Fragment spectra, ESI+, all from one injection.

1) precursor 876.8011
95.0857:15.9 = C7H11+
97.1013:7.6 = C7H13+
109.1013:15.0 = C8H13+
111.1169:4.7 = C8H15+
121.1012:9.3 = C9H13+
123.1167:6.6 = C9H15+
135.1168:6.3 = C10H15+
137.1323:3.2
149.1323:3.5
239.2368:7.6 = C16H31O+
247.2419:4.0 = C18H31+
265.2523:17.3 = C18H33O+
339.2888:4.0 = C21H39O3+
551.5028:3.4
575.5035:16.1 = C37H67O4+
577.5187:100.0 = C37H69O4+
579.5333:12.3 = C37H71O4+
603.5346:59.5 = C39H71O4+
605.5489:6.1 = C39H73O4+
Interpretation: triacylglycerol; TG 52:2; C55H102O6; [M+NH4]+. Elutes at 70.9 min.

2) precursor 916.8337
95.0857:18.1 = C7H11+
97.1013:10.0 = C7H13+
109.1013:13.1 = C8H13+
111.1170:5.8 = C8H15+
121.1012:11.4 = C9H13+
123.1168:6.3 = C9H15+
135.1169:13.0 = C10H15+
149.1324:6.0 = C11H17+
151.1481:3.1
247.2421:6.5 = C18H31+
265.2523:19.3 = C18H33O+
279.2683:7.3 = C19H35O+
339.2892:4.8 = C21H39O3+
589.5186:15.2 = C38H69O4+
591.5338:4.6 = C38H71O4+
603.5344:49.2 = C39H71O4+
617.5504:100.0 = C40H73O4+
619.5615:3.4
629.5483:3.9
631.5655:11.2 = C41H75O4+
Interpretation: [M+NH4]+ of TG 55:3, C58H106O6 (rule-based lipid annotation). Elutes at 71.0 min.

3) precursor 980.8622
91.0544:19.3 = C7H7+
93.0700:25.9 = C7H9+
95.0857:78.0 = C7H11+
97.1013:25.0 = C7H13+
105.0700:21.4 = C8H9+
107.0856:25.2 = C8H11+
109.1013:51.0 = C8H13+
111.1168:17.2 = C8H15+
119.0855:22.0 = C9H11+
121.1012:49.8 = C9H13+
123.1169:26.7 = C9H15+
131.0855:18.1 = C10H11+
133.1012:23.1 = C10H13+
135.1168:44.7 = C10H15+
137.1323:10.4 = C10H17+
145.1012:13.5 = C11H13+
147.1169:13.5 = C11H15+
149.1324:25.5 = C11H17+
161.1325:11.9 = C12H17+
163.1480:13.5 = C12H19+
203.1792:18.4 = C15H23+
247.2419:11.3 = C18H31+
265.2523:28.9 = C18H33O+
293.2837:12.0 = C20H37O+
315.2686:16.0 = C22H35O+
339.2894:19.2 = C21H39O3+
343.2991:14.0 = C24H39O+
603.5338:42.1 = C39H71O4+
629.5491:11.1 = C41H73O4+
631.5655:61.5 = C41H75O4+
653.5490:42.8 = C43H73O4+
655.5638:12.7 = C43H75O4+
657.5801:13.0 = C43H77O4+
681.5812:100.0 = C45H77O4+
683.5977:31.9 = C45H79O4+
685.6135:10.6 = C45H81O4+
Interpretation: [M+NH4]+ of TG 60:6, C63H110O6 (rule-based lipid annotation). Elutes at 71.2 min.

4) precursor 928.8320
91.0543:21.8 = C7H7+
93.0699:30.2 = C7H9+
95.0857:66.0 = C7H11+
97.1012:24.3 = C7H13+
105.0700:20.7 = C8H9+
107.0856:22.4 = C8H11+
109.1012:52.5 = C8H13+
111.1168:13.5 = C8H15+
119.0854:26.3 = C9H11+
121.1013:41.7 = C9H13+
123.1168:34.3 = C9H15+
131.0854:20.2 = C10H11+
133.1012:27.2 = C10H13+
135.1168:30.7 = C10H15+
137.1325:18.0 = C10H17+
149.1324:16.2 = C11H17+
159.1168:14.6 = C12H15+
173.1320:16.2 = C13H17+
203.1791:26.1 = C15H23+
205.1949:20.8 = C15H25+
217.1946:14.0 = C16H25+
265.2531:15.1 = C18H33O+
271.2411:26.7 = C20H31+
289.2526:16.0 = C20H33O+
297.2563:14.5 = C22H33+
313.2730:18.6 = C19H37O3+
315.2678:29.4 = C22H35O+
339.2896:32.0 = C21H39O3+
341.3049:36.2 = C21H41O3+
579.5341:87.5 = C37H71O4+
601.5177:13.0 = C39H69O4+
603.5342:17.7 = C39H71O4+
605.5496:100.0 = C39H73O4+
627.5340:93.8 = C41H71O4+
629.5498:55.1 = C41H73O4+
655.5650:64.2 = C43H75O4+
Interpretation: Level 3: TG 56:4 | C59H106O6 | [M+NH4]+. Elutes at 71.2 min.

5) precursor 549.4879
93.0699:13.6 = C7H9+
95.0856:98.8 = C7H11+
97.1012:41.0 = C7H13+
107.0854:12.9 = C8H11+
109.1011:53.0 = C8H13+
111.1169:21.3 = C8H15+
121.1011:41.1 = C9H13+
123.1167:39.1 = C9H15+
125.0965:3.3
125.1318:3.1
135.1167:42.9 = C10H15+
137.1323:24.2 = C10H17+
139.1117:6.5 = C9H15O+
149.1322:17.9 = C11H17+
151.1477:5.5 = C11H19+
153.1268:4.1 = C10H17O+
163.1479:6.1 = C12H19+
211.2053:10.3 = C14H27O+
219.2098:13.0 = C16H27+
237.2208:14.6 = C16H29O+
239.2368:10.8 = C16H31O+
247.2433:3.2
264.9991:3.8
265.2518:8.8 = C18H33O+
313.2716:4.0
549.4869:100.0 = C35H65O4+ (precursor)
Interpretation: The ion is C35H65O4+. Likely class: Glycerolipids. Confidence 0.99. Elutes at 71.3 min.

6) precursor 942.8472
93.0699:13.5 = C7H9+
95.0856:57.2 = C7H11+
97.1012:25.3 = C7H13+
107.0855:15.1 = C8H11+
109.1012:39.4 = C8H13+
111.1168:14.9 = C8H15+
121.1012:32.3 = C9H13+
123.1168:28.8 = C9H15+
133.1012:7.5 = C10H13+
135.1167:28.5 = C10H15+
137.1320:13.2 = C10H17+
149.1325:17.1 = C11H17+
151.1479:7.6 = C11H19+
161.1323:7.2 = C12H17+
163.1483:9.1 = C12H19+
184.0731:23.2
247.2422:8.1 = C18H31+
263.2364:11.1 = C18H31O+
265.2523:19.7 = C18H33O+
279.2686:8.9 = C19H35O+
339.2905:9.2 = C21H39O3+
589.5178:12.6 = C38H69O4+
601.5182:21.2 = C39H69O4+
603.5353:24.1 = C39H71O4+
605.5490:8.4 = C39H73O4+
615.5334:26.1 = C40H71O4+
617.5490:38.8 = C40H73O4+
619.5619:9.0
629.5494:45.5 = C41H73O4+
631.5637:10.9 = C41H75O4+
641.5485:15.6 = C42H73O4+
643.5651:100.0 = C42H75O4+
645.5818:47.8 = C42H77O4+
655.5637:7.3 = C43H75O4+
657.5825:16.0 = C43H77O4+
669.5809:11.3 = C44H77O4+
Interpretation: Level 3: TG 57:4 | C60H108O6 | [M+NH4]+. Only the total of carbons and double bonds is known. Elutes at 71.3 min.

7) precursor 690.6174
184.0642:16.5
365.3159:6.7
369.3499:86.9 = C27H45+
375.4445:5.5
410.2791:5.8
434.4041:7.8
435.1978:4.6
452.3767:4.0
465.4767:4.8
492.4719:4.4
509.5679:7.7 = C35H73O+ (C12H7NO lost)
517.2104:7.0
537.2332:8.2
564.6280:6.2
565.4604:14.6
574.7922:4.0
579.5316:4.2
588.7706:4.5
591.5815:4.2
603.5940:3.9
604.6741:5.2
608.4514:4.1
613.6629:7.3
627.3456:5.0
629.7240:4.7
630.6356:20.3
631.6378:5.7
644.6686:4.7
654.7734:7.4
660.8674:4.0
671.3675:4.6
672.7466:100.0
673.6067:75.7
674.2992:9.9
681.7294:7.2
682.4411:5.9
Interpretation: Lipid: CE 20:4 (C47H76O2, [M+NH4]+). Elutes at 71.7 min.

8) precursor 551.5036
95.0857:48.0 = C7H11+
97.1014:14.1 = C7H13+
109.1013:35.7 = C8H13+
111.1169:4.9 = C8H15+
123.1169:19.8 = C9H15+
125.1326:3.3 = C9H17+
137.1326:9.7 = C10H17+
151.1480:4.5 = C11H19+
165.1633:2.9 = C12H21+
221.2268:4.7 = C16H29+
239.2367:26.0 = C16H31O+
267.0002:2.1
439.2020:3.8
495.2650:7.2
551.5031:100.0 = C35H67O4+ (precursor)
Interpretation: The ion is C35H67O4+. Likely class: Glycerolipids. Confidence 1.00. Elutes at 71.9 min.

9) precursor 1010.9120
91.0543:16.4 = C7H7+
93.0700:33.7 = C7H9+
95.0857:100.0 = C7H11+
97.1013:36.5 = C7H13+
105.0699:15.5 = C8H9+
107.0856:30.0 = C8H11+
109.1013:73.0 = C8H13+
111.1169:11.6 = C8H15+
119.0857:17.0 = C9H11+
121.1012:59.5 = C9H13+
123.1169:31.8 = C9H15+
125.0967:5.0 = C8H13O+
131.0855:9.1 = C10H11+
133.1010:16.7 = C10H13+
135.1168:47.9 = C10H15+
137.1324:15.2 = C10H17+
145.1007:9.7 = C11H13+
147.1168:12.2 = C11H15+
149.1324:22.4 = C11H17+
151.1478:10.9 = C11H19+
161.1325:10.9 = C12H17+
163.1478:13.5 = C12H19+
173.1322:5.1 = C13H17+
175.1481:9.8 = C13H19+
177.1642:8.5 = C13H21+
247.2420:4.7 = C18H31+
263.2369:9.4 = C18H31O+
265.2520:9.3 = C18H33O+
289.2526:7.1 = C20H33O+
377.3773:4.6 = C26H49O+
599.5105:9.1
601.5197:5.3 = C39H69O4+
627.5347:4.7 = C41H71O4+
687.6299:6.0 = C45H83O4+
711.6311:9.9 = C47H83O4+
713.6439:13.8 = C47H85O4+
Interpretation: C65H120NO6+; most likely C65H116O6 as [M+NH4]+. No structure assigned. Likely class: Glycerolipids. Confidence 0.92. Elutes at 72.3 min.

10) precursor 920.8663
95.0857:56.5 = C7H11+
97.1012:33.5 = C7H13+
109.1012:43.5 = C8H13+
111.1168:16.2 = C8H15+
121.1012:17.4 = C9H13+
123.1170:33.2 = C9H15+
125.1323:5.6 = C9H17+
135.1169:16.4 = C10H15+
137.1324:15.0 = C10H17+
149.1321:6.8 = C11H17+
151.1479:7.4 = C11H19+
184.0730:60.8
239.2369:14.6 = C16H31O+
265.2518:12.0 = C18H33O+
313.2736:5.5 = C19H37O3+
521.4558:11.6 = C33H61O4+
535.4703:15.1 = C34H63O4+
537.4862:14.8 = C34H65O4+
549.4874:12.6 = C35H65O4+
551.5032:9.0 = C35H67O4+
563.5036:20.6 = C36H67O4+
565.5161:9.3
577.5178:14.7 = C37H69O4+
579.5341:10.7 = C37H71O4+
591.5338:39.1 = C38H71O4+
593.5490:14.3 = C38H73O4+
605.5494:27.4 = C39H73O4+
607.5649:25.8 = C39H75O4+
619.5648:57.3 = C40H75O4+
621.5811:60.4 = C40H77O4+
633.5815:41.1 = C41H77O4+
635.5983:22.4 = C41H79O4+
647.5969:100.0 = C42H79O4+
649.6125:43.6 = C42H81O4+
661.6120:27.6 = C43H81O4+
675.6301:25.6 = C44H83O4+
Interpretation: [M+NH4]+ of TG 55:1, C58H110O6 (rule-based lipid annotation). Only the total of carbons and double bonds is known. Elutes at 72.5 min.

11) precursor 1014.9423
93.0698:3.3
95.0856:26.4 = C7H11+
97.1013:14.8 = C7H13+
107.0855:4.0
109.1013:18.6 = C8H13+
111.1169:8.9 = C8H15+
121.1012:12.5 = C9H13+
123.1168:10.3 = C9H15+
135.1168:14.5 = C10H15+
137.1325:4.6 = C10H17+
149.1324:8.2 = C11H17+
151.1479:4.3 = C11H19+
163.1480:3.8
247.2420:7.7 = C18H31+
265.2522:23.4 = C18H33O+
293.2830:4.5 = C20H37O+
339.2889:5.4 = C21H39O3+
349.3464:4.6 = C24H45O+
377.3774:12.1 = C26H49O+
603.5341:51.6 = C39H71O4+
605.5499:6.5 = C39H73O4+
631.5654:22.0 = C41H75O4+
659.5964:4.9 = C43H79O4+
687.6273:23.8 = C45H83O4+
713.6464:4.1 = C47H85O4+
715.6595:100.0 = C47H87O4+
741.6721:4.1 = C49H89O4+
Interpretation: Level 3: TG 62:3 | C65H120O6 | [M+NH4]+. Only the total of carbons and double bonds is known. Elutes at 73.2 min.

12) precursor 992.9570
579.6160:4.4
607.6163:4.4
635.6323:99.4 = C42H83O3+
663.6497:100.0
691.6681:47.8
719.8418:9.5
Interpretation: The ion is C63H126NO6+. Likely class: Glycerolipids. Confidence 0.92. Elutes at 74.3 min.

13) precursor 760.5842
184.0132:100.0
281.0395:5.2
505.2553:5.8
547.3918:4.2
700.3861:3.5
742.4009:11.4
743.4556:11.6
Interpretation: The ion is C42H83NO8P+. Likely class: Glycerophospholipids. Confidence 0.96. Elutes at 82.5 min.

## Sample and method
Sample origin: Homo sapiens
Acquired on: LTQ Orbitrap Velos
Preparation in this study: MPLEx chloroform/methanol extraction of cell monolayers; lipid (organic) phase analysed by LC-MS/MS on an LTQ Orbitrap Velos, positive mode, C18 (HSST3) column.
Time: 7 h
Extract: MPLEx chloroform/methanol, organic phase (lipids)
Method: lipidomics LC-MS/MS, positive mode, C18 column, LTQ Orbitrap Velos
Treatment: pandemic H1N1 influenza virus (Cal04)
Strain: Calu-3
Material: cultured lung cells, lipid extract
Project: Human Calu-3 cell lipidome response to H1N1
Keywords: omics, lipidomics, H7N9
